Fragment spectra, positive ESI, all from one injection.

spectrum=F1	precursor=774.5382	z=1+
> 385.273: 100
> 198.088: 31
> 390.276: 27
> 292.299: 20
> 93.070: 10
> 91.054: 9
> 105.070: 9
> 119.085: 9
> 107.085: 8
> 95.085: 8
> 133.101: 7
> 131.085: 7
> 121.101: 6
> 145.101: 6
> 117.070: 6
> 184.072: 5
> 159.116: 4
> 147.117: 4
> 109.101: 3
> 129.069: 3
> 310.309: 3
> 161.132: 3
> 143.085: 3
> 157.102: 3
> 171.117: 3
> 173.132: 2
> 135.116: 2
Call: PE O-40:8, C45H76NO7P, [M+H]+ (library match). Only the total of carbons and double bonds is known. Retention 54.4 min.
Annotated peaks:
- 91.054 C7H7+
- 93.070 C7H9+
- 95.085 C7H11+
- 105.070 C8H9+
- 107.085 C8H11+
- 109.101 C8H13+
- 117.070 C9H9+
- 119.085 C9H11+
- 121.101 C9H13+
- 129.069 C10H9+
- 131.085 C10H11+
- 133.101 C10H13+
- 135.116 C10H15+
- 143.085 C11H11+
- 145.101 C11H13+
- 147.117 C11H15+
- 157.102 C12H13+
- 159.116 C12H15+
- 161.132 C12H17+
- 171.117 C13H15+
- 173.132 C13H17+
- 184.072 C5H15NO4P+
- 198.088 C6H17NO4P+
- 292.299 C20H38N+
- 310.309 C20H40NO+
- 385.273 C25H37O3+
- 390.276 C20H41NO4P+

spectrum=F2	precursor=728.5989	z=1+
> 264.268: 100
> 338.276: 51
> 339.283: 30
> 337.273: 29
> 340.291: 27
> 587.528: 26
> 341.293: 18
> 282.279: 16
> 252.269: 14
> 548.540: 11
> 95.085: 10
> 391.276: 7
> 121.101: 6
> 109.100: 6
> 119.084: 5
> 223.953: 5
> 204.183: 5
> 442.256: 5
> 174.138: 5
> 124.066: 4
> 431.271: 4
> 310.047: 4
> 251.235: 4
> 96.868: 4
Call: Lipid: HexCer 18:1;O2/18:0 (C42H81NO8, [M+H]+). Double-bond positions are not determined. Retention 55.5 min.
Annotated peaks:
- 95.085 C7H11+
- 109.100 C8H13+
- 121.101 C9H13+
- 252.269 C17H34N+
- 264.268 C18H34N+
- 282.279 C18H36NO+
- 337.273 C21H37O3+
- 548.540 C36H70NO2+

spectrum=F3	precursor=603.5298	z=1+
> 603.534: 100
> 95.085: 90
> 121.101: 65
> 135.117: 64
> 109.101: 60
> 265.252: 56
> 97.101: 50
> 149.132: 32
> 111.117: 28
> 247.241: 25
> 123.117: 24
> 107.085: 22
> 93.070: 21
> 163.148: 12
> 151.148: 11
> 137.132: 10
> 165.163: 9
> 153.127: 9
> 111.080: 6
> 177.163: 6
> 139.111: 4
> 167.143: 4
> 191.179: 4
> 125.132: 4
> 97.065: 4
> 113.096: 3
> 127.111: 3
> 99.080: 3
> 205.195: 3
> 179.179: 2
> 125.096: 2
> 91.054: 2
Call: Ion C39H71O4+, likely [M+H-H2O]+ of C39H72O5; structure open. Estimated probability 0.96. Retention 56.0 min.
Annotated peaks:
- 93.070 C7H9+
- 95.085 C7H11+
- 97.101 C7H13+
- 107.085 C8H11+
- 109.101 C8H13+
- 111.080 C7H11O+
- 111.117 C8H15+
- 121.101 C9H13+
- 123.117 C9H15+
- 135.117 C10H15+
- 137.132 C10H17+
- 139.111 C9H15O+
- 149.132 C11H17+
- 151.148 C11H19+
- 153.127 C10H17O+
- 163.148 C12H19+
- 165.163 C12H21+
- 167.143 C11H19O+
- 177.163 C13H21+
- 191.179 C14H23+
- 247.241 C18H31+
- 265.252 C18H33O+
- 603.534 precursor

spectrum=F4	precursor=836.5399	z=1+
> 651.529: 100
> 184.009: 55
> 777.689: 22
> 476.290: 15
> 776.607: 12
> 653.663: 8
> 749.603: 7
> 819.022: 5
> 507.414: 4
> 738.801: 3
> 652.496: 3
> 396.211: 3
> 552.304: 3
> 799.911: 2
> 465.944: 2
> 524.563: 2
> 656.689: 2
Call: [M+H]+ of PS 40:6, C46H78NO10P (rule-based lipid annotation). Retention 56.4 min.
Annotated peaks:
- 476.290 C27H43NO4P+
- 507.414 C28H60O5P+

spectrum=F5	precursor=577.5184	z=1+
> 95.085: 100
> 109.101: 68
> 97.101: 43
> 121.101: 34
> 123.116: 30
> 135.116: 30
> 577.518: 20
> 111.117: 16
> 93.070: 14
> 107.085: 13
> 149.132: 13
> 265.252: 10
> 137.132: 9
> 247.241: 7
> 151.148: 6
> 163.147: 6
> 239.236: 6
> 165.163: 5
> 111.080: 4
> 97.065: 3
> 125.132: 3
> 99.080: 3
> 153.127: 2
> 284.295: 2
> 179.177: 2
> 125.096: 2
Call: The ion is C37H69O4+. Estimated probability 1.00. Retention 56.9 min.
Annotated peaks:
- 93.070 C7H9+
- 95.085 C7H11+
- 97.101 C7H13+
- 107.085 C8H11+
- 109.101 C8H13+
- 111.080 C7H11O+
- 111.117 C8H15+
- 121.101 C9H13+
- 123.116 C9H15+
- 135.116 C10H15+
- 137.132 C10H17+
- 149.132 C11H17+
- 151.148 C11H19+
- 163.147 C12H19+
- 165.163 C12H21+
- 239.236 C16H31O+
- 247.241 C18H31+
- 265.252 C18H33O+
- 577.518 precursor

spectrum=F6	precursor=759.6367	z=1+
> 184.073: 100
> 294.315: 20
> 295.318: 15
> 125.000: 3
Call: SM 38:1;O2, C43H87N2O6P, [M+H]+; sphingomyelin by its class-specific fragments. Sum composition; the individual chains are not resolved. Retention 57.2 min.
Annotated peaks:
- 184.073 C5H15NO4P+
- 294.315 C20H40N+

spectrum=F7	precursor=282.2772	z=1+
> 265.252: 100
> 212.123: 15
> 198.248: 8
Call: The ion is C18H36NO+. Estimated probability 1.00. Retention 57.3 min.
Annotated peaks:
- 265.252 C18H33O+ (loss of NH3)

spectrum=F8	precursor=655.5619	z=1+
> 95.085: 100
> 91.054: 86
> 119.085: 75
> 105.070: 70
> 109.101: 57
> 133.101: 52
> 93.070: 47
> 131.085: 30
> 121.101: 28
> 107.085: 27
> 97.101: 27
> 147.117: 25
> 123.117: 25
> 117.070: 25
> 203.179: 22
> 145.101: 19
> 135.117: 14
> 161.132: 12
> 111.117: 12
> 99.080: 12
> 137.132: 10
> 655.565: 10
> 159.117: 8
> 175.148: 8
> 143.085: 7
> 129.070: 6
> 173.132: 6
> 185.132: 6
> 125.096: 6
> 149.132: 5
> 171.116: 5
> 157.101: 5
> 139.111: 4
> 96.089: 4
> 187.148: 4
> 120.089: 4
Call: Ion C43H75O4+, likely [M+H-H2O]+ of C43H76O5; structure open. Estimated probability 0.97. Retention 58.1 min.
Annotated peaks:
- 91.054 C7H7+
- 93.070 C7H9+
- 95.085 C7H11+
- 97.101 C7H13+
- 99.080 C6H11O+
- 105.070 C8H9+
- 107.085 C8H11+
- 109.101 C8H13+
- 111.117 C8H15+
- 117.070 C9H9+
- 119.085 C9H11+
- 121.101 C9H13+
- 123.117 C9H15+
- 125.096 C8H13O+
- 129.070 C10H9+
- 131.085 C10H11+
- 133.101 C10H13+
- 135.117 C10H15+
- 137.132 C10H17+
- 139.111 C9H15O+
- 143.085 C11H11+
- 145.101 C11H13+
- 147.117 C11H15+
- 149.132 C11H17+
- 157.101 C12H13+
- 159.117 C12H15+
- 161.132 C12H17+
- 171.116 C13H15+
- 173.132 C13H17+
- 175.148 C13H19+
- 185.132 C14H17+
- 203.179 C15H23+
- 655.565 precursor

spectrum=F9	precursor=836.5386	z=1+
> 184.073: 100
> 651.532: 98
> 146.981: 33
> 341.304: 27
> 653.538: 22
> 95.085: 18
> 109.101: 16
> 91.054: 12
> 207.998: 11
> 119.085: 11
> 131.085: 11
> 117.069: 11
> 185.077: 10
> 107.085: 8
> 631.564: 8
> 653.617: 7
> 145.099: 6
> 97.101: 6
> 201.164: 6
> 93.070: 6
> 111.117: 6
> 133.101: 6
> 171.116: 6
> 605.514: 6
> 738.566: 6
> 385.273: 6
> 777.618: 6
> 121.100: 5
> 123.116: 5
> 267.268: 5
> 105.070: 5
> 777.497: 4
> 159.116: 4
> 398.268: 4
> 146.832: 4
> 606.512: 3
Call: Lipid PS 40:6 (C46H78NO10P, [M+H]+); chains and positions are not fixed. Estimated probability 0.95. Retention 58.8 min.
Annotated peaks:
- 91.054 C7H7+
- 93.070 C7H9+
- 95.085 C7H11+
- 97.101 C7H13+
- 105.070 C8H9+
- 107.085 C8H11+
- 109.101 C8H13+
- 111.117 C8H15+
- 117.069 C9H9+
- 119.085 C9H11+
- 121.100 C9H13+
- 123.116 C9H15+
- 131.085 C10H11+
- 133.101 C10H13+
- 159.116 C12H15+
- 171.116 C13H15+
- 184.073 C5H15NO4P+
- 201.164 C15H21+
- 267.268 C18H35O+
- 341.304 C21H41O3+
- 385.273 C25H37O3+
- 398.268 C25H36NO3+
- 605.514 C38H69O5+
- 631.564 C41H75O4+
- 738.566 C46H76NO6+ (loss of H3PO4)

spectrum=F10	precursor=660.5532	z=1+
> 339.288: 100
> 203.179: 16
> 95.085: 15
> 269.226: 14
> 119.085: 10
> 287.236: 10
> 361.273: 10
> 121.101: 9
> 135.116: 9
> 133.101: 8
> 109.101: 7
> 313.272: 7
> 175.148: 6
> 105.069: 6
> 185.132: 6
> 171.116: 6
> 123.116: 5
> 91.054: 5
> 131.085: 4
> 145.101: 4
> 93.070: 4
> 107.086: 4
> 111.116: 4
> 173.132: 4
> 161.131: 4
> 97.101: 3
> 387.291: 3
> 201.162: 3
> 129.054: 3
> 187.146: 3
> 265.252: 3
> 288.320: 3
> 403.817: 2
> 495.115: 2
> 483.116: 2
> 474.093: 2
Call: Best ion formula, uncertain: C41H74NO5+. Retention 58.9 min.
Annotated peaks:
- 91.054 C7H7+
- 93.070 C7H9+
- 95.085 C7H11+
- 105.069 C8H9+
- 109.101 C8H13+
- 119.085 C9H11+
- 121.101 C9H13+
- 123.116 C9H15+
- 131.085 C10H11+
- 133.101 C10H13+
- 135.116 C10H15+
- 145.101 C11H13+
- 171.116 C13H15+
- 175.148 C13H19+
- 185.132 C14H17+
- 203.179 C15H23+
- 269.226 C20H29+
- 287.236 C20H31O+
- 313.272 C19H37O3+
- 339.288 C21H39O3+
- 361.273 C23H37O3+

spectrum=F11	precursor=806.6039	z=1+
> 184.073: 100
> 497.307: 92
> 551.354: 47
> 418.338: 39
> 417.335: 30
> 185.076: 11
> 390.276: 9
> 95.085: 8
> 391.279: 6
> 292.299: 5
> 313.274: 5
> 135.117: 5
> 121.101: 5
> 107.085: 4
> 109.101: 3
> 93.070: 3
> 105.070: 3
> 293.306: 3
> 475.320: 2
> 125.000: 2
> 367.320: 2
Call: Precursor ion composition C47H85NO7P+; no structure assigned. Retention 59.4 min.
Annotated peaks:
- 95.085 C7H11+
- 107.085 C8H11+
- 121.101 C9H13+
- 135.117 C10H15+
- 184.073 C5H15NO4P+
- 292.299 C20H38N+
- 313.274 C19H37O3+
- 390.276 C20H41NO4P+
- 417.335 C27H45O3+

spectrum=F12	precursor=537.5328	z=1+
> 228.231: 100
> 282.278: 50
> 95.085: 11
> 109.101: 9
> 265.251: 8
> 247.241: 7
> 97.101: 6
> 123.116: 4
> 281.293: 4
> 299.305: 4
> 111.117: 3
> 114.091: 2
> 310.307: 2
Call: Ion C34H69N2O2+, likely [M+H]+ of C34H68N2O2; structure open. Estimated probability 0.96. Retention 59.5 min.
Annotated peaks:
- 95.085 C7H11+
- 97.101 C7H13+
- 109.101 C8H13+
- 123.116 C9H15+
- 228.231 C14H30NO+
- 247.241 C18H31+
- 265.251 C18H33O+
- 281.293 C18H37N2+
- 282.278 C18H36NO+

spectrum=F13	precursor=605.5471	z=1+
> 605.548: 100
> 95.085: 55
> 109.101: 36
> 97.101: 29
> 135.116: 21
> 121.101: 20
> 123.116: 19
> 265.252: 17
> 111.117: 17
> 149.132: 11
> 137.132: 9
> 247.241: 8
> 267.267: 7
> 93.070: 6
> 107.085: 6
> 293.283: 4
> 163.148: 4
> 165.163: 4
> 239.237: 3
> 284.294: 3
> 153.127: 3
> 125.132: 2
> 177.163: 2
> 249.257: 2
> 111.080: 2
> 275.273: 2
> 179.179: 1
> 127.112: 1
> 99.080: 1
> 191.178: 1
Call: Ion C39H73O4+, likely [M+H-H2O]+ of C39H74O5; structure open. Class: Glycerolipids. Estimated probability 0.95. Retention 59.5 min.
Annotated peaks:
- 93.070 C7H9+
- 95.085 C7H11+
- 97.101 C7H13+
- 107.085 C8H11+
- 109.101 C8H13+
- 111.117 C8H15+
- 121.101 C9H13+
- 123.116 C9H15+
- 125.132 C9H17+
- 135.116 C10H15+
- 137.132 C10H17+
- 149.132 C11H17+
- 153.127 C10H17O+
- 163.148 C12H19+
- 165.163 C12H21+
- 239.237 C16H31O+
- 247.241 C18H31+
- 265.252 C18H33O+
- 267.267 C18H35O+
- 293.283 C20H37O+
- 605.548 precursor

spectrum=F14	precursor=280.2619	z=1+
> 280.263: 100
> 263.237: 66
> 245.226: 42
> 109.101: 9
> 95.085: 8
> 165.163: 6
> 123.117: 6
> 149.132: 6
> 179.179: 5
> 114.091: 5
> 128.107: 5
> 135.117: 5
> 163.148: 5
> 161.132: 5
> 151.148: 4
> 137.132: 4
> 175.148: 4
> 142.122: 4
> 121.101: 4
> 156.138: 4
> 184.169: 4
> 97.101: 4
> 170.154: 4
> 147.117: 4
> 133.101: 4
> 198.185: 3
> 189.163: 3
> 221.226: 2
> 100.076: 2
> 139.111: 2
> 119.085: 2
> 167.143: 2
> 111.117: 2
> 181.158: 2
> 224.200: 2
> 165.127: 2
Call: The ion is C18H34NO+. Class: Fatty Acyls. Estimated probability 1.00. Retention 59.5 min.
Annotated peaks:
- 95.085 C7H11+
- 97.101 C7H13+
- 109.101 C8H13+
- 114.091 C6H12NO+
- 121.101 C9H13+
- 123.117 C9H15+
- 128.107 C7H14NO+
- 133.101 C10H13+
- 135.117 C10H15+
- 137.132 C10H17+
- 142.122 C8H16NO+
- 147.117 C11H15+
- 149.132 C11H17+
- 151.148 C11H19+
- 156.138 C9H18NO+
- 163.148 C12H19+
- 165.163 C12H21+
- 170.154 C10H20NO+
- 179.179 C13H23+
- 184.169 C11H22NO+ (loss of C7H12)
- 198.185 C12H24NO+ (loss of C6H10)
- 245.226 C18H29+ (loss of H2O + NH3)
- 263.237 C18H31O+ (loss of NH3)
- 280.263 precursor

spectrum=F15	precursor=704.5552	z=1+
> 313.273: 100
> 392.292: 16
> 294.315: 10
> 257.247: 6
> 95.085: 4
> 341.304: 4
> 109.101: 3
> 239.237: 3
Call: Lipid PE O-34:1 (C39H78NO7P, [M+H]+); chains and positions are not fixed. Estimated probability 0.99. Retention 59.6 min.
Annotated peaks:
- 257.247 C16H33O2+
- 294.315 C20H40N+
- 313.273 C19H37O3+
- 392.292 C20H43NO4P+

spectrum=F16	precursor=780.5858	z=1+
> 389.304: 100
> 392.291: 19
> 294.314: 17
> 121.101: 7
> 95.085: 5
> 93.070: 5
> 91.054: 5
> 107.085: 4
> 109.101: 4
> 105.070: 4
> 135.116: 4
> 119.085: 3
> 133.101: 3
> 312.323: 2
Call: The ion is C45H83NO7P+. Class: Glycerophospholipids. Estimated probability 1.00. Retention 59.7 min.
Annotated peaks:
- 91.054 C7H7+
- 93.070 C7H9+
- 95.085 C7H11+
- 107.085 C8H11+
- 109.101 C8H13+
- 121.101 C9H13+
- 294.314 C20H40N+
- 389.304 C25H41O3+
- 392.291 C20H43NO4P+

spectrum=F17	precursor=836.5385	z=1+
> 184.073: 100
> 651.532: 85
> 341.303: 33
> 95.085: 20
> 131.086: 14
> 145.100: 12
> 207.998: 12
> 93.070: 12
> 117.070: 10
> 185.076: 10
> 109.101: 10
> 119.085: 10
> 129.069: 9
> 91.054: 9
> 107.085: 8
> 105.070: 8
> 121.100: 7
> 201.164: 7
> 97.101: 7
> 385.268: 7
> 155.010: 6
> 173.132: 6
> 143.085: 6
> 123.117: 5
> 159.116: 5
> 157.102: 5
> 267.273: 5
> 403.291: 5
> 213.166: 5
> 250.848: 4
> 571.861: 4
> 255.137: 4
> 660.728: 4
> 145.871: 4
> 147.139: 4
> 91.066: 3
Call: [M+H]+ of PS 40:6, C46H78NO10P (rule-based lipid annotation). Retention 59.8 min.
Annotated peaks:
- 91.054 C7H7+
- 93.070 C7H9+
- 95.085 C7H11+
- 97.101 C7H13+
- 105.070 C8H9+
- 107.085 C8H11+
- 109.101 C8H13+
- 117.070 C9H9+
- 119.085 C9H11+
- 121.100 C9H13+
- 123.117 C9H15+
- 129.069 C10H9+
- 131.086 C10H11+
- 143.085 C11H11+
- 145.100 C11H13+
- 155.010 C3H8O5P+
- 157.102 C12H13+
- 159.116 C12H15+
- 173.132 C13H17+
- 201.164 C15H21+
- 341.303 C21H41O3+

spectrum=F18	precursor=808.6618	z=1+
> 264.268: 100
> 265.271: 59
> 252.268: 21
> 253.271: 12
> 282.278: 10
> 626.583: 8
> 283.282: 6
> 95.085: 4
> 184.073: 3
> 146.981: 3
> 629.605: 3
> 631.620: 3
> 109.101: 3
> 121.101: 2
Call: Fragments are those of a hexosylceramide. Mass fits HexCer 18:1;O2/24:2, C48H89NO8, as [M+H]+. Retention 60.2 min.
Annotated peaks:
- 252.268 C17H34N+
- 264.268 C18H34N+
- 282.278 C18H36NO+

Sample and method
Organism: Mus musculus
Instrument: LTQ Orbitrap Velos
Preparation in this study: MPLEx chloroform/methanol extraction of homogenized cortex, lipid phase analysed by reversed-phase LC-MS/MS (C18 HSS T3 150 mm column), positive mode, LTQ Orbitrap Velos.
Material: brain cortex
Extract: MPLEx chloroform/methanol, lipid phase
Time: 6 days
Treatment: wild-type West Nile virus
Method: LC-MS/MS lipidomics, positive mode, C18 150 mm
Strain: C57BL/6J
Project: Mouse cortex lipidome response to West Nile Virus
